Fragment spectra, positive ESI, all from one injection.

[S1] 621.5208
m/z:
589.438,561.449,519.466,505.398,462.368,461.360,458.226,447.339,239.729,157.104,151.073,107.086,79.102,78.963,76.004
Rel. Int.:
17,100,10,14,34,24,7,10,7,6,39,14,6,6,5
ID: Composition C37H69N2O5+; not identified further. This ion alone may not settle the call. Eluted at 7.5 min.
Fragment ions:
- 561.449 C35H61O5+ (C2H8N2 lost)
- 519.466 C36H59N2+
- 505.398 C30H53N2O4+
- 107.086 C8H11+

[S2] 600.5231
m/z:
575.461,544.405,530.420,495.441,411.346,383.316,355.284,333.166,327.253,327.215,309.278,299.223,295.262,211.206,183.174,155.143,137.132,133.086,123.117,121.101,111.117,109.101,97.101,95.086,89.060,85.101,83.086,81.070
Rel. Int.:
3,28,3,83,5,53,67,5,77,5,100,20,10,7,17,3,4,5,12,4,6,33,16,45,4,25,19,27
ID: [M+NH4]+ of TG 32:0, C35H66O6 (rule-based lipid annotation). Eluted at 7.5 min.
Fragment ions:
- 495.441 C31H59O4+
- 411.346 C25H47O4+
- 383.316 C23H43O4+
- 355.284 C21H39O4+
- 327.253 C19H35O4+
- 327.215 C18H31O5+
- 309.278 C20H37O2+
- 299.223 C17H31O4+
- 295.262 C19H35O2+
- 211.206 C14H27O+
- 183.174 C12H23O+
- 123.117 C9H15+
- 121.101 C9H13+
- 111.117 C8H15+
- 109.101 C8H13+
- 97.101 C7H13+
- 95.086 C7H11+
- 85.101 C6H13+
- 83.086 C6H11+
- 81.070 C6H9+

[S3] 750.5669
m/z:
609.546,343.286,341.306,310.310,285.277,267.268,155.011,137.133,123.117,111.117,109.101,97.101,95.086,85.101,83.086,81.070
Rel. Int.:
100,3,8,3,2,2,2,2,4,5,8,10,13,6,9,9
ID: C40H81NO9P+ fits the precursor and fragments; [M+H]+ of C40H80NO9P. Structure not assigned. Eluted at 7.7 min.
Fragment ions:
- 609.546 C38H73O5+
- 341.306 C21H41O3+
- 111.117 C8H15+
- 109.101 C8H13+
- 97.101 C7H13+
- 95.086 C7H11+
- 85.101 C6H13+
- 83.086 C6H11+
- 81.070 C6H9+

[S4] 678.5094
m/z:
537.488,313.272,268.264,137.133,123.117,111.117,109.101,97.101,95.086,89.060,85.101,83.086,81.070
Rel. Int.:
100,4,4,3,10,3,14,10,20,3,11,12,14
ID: Level 3: PE 31:0 | C36H72NO8P | [M+H]+. Eluted at 7.7 min.
Fragment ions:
- 537.488 C34H65O4+
- 268.264 C17H34NO+
- 123.117 C9H15+
- 109.101 C8H13+
- 97.101 C7H13+
- 95.086 C7H11+
- 85.101 C6H13+
- 83.086 C6H11+
- 81.070 C6H9+

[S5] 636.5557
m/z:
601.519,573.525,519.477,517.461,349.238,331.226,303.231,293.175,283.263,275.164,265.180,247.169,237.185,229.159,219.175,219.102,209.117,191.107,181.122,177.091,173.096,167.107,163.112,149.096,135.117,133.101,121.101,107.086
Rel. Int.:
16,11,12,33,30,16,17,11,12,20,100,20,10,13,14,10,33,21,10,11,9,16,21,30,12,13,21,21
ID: C39H74NO5+; most likely C39H70O5 as [M+NH4]+. No structure assigned. Eluted at 7.6 min.
Fragment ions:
- 601.519 C39H69O4+ (H2O + NH3 lost)
- 573.525 C38H69O3+ (CH5NO2 lost)
- 519.477 C34H63O3+
- 517.461 C34H61O3+
- 349.238 C21H33O4+
- 331.226 C21H31O3+
- 303.231 C20H31O2+
- 293.175 C17H25O4+
- 283.263 C18H35O2+
- 275.164 C17H23O3+
- 265.180 C16H25O3+
- 247.169 C16H23O2+
- 237.185 C15H25O2+
- 229.159 C16H21O+
- 219.175 C15H23O+
- 219.102 C13H15O3+
- 209.117 C12H17O3+
- 191.107 C12H15O2+
- 181.122 C11H17O2+
- 177.091 C11H13O2+
- 173.096 C12H13O+
- 167.107 C10H15O2+
- 163.112 C11H15O+
- 149.096 C10H13O+
- 135.117 C10H15+
- 133.101 C10H13+
- 121.101 C9H13+
- 107.086 C8H11+

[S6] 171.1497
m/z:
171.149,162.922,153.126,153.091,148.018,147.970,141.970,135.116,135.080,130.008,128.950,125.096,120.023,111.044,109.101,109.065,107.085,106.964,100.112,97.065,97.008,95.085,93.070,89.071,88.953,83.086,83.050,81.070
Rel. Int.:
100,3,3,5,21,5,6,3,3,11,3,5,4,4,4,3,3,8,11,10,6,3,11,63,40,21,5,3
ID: C9H19N2O+; most likely C9H18N2O as [M+H]+. No structure assigned. Eluted at 8.5 min.
Fragment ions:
- 171.149 C9H19N2O+ (precursor)
- 125.096 C8H13O+ (CH6N2 lost)
- 109.101 C8H13+ (CH6N2O lost)
- 107.085 C8H11+ (CH8N2O lost)
- 100.112 C6H14N+ (C3H5NO lost)
- 97.065 C6H9O+ (C3H10N2 lost)
- 95.085 C7H11+ (C2H8N2O lost)
- 93.070 C7H9+ (C2H10N2O lost)
- 89.071 C3H9N2O+ (C6H10 lost)
- 83.086 C6H11+ (C3H8N2O lost)
- 83.050 C5H7O+ (C4H12N2 lost)
- 81.070 C6H9+ (C3H10N2O lost)

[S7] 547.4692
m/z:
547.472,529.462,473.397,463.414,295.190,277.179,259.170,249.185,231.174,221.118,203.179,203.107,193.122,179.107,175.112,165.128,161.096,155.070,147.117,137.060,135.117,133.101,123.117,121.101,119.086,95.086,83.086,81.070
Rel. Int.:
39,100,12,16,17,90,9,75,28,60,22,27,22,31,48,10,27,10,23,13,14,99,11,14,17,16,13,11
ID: Composition C35H63O4+; not identified further. Eluted at 7.6 min.
Fragment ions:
- 547.472 C35H63O4+ (precursor)
- 529.462 C35H61O3+ (H2O lost)
- 473.397 C31H53O3+ (C4H10O lost)
- 463.414 C30H55O3+ (C5H8O lost)
- 295.190 C17H27O4+
- 277.179 C17H25O3+
- 259.170 C17H23O2+
- 249.185 C16H25O2+
- 231.174 C16H23O+
- 221.118 C13H17O3+
- 203.179 C15H23+
- 203.107 C13H15O2+
- 193.122 C12H17O2+
- 179.107 C11H15O2+
- 175.112 C12H15O+
- 165.128 C11H17O+
- 161.096 C11H13O+
- 155.070 C8H11O3+
- 147.117 C11H15+
- 137.060 C8H9O2+
- 135.117 C10H15+
- 133.101 C10H13+
- 123.117 C9H15+
- 121.101 C9H13+
- 119.086 C9H11+
- 95.086 C7H11+
- 83.086 C6H11+
- 81.070 C6H9+

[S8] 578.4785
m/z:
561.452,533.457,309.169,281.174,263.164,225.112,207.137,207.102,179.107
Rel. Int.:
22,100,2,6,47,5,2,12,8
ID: C35H64NO5+; most likely C35H60O5 as [M+NH4]+. No structure assigned. Eluted at 7.6 min.
Fragment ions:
- 561.452 C35H61O5+ (NH3 lost)
- 533.457 C34H61O4+ (CH3NO lost)
- 281.174 C16H25O4+
- 263.164 C16H23O3+
- 225.112 C12H17O4+
- 207.102 C12H15O3+
- 179.107 C11H15O2+

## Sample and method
Organism: Amycolatopsis
Mass spectrometer: Q-Exactive
Study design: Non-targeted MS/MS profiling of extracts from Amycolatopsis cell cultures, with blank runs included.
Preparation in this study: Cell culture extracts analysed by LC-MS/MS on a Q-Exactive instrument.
Method: Q-Exactive LC-MS/MS
Material: cell culture extract
Study: Amycolatopsis Extracts
